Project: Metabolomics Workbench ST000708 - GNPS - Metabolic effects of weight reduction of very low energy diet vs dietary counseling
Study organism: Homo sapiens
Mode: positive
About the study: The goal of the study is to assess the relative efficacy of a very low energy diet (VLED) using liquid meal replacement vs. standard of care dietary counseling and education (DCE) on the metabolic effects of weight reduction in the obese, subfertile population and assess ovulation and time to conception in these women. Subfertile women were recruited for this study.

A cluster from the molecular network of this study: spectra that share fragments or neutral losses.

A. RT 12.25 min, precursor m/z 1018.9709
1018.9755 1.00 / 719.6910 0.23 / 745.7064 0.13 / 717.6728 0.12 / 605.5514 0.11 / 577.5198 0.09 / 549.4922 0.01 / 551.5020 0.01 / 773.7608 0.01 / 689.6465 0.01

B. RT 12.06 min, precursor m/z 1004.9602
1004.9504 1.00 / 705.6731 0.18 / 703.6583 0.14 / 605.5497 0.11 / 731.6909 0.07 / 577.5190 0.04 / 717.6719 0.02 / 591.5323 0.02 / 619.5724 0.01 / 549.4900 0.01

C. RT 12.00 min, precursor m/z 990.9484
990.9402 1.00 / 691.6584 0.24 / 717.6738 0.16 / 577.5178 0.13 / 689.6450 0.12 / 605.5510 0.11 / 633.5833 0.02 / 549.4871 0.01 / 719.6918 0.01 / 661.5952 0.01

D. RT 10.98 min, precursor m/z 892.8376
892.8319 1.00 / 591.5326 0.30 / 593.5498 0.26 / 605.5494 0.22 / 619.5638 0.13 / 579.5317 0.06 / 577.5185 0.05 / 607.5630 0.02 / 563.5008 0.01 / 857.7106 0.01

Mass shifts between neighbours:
C to B: +14.0118, +CH2
D to B: +112.1226, +C8H16
B to A: +14.0107, +CH2

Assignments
B: triacylglycerol; TG 61:1; C64H122O6; [M+NH4]+.
C: Best ion formula, uncertain: C63H124NO6+.
D: C56H110NO6+; most likely C56H106O6 as [M+NH4]+. No structure assigned. Class: Glycerolipids.
A: Assigned ions: 745.7064 C49H93O4+, 719.6910 C47H91O4+. triacylglycerol; TG 62:1; C65H124O6; [M+NH4]+.
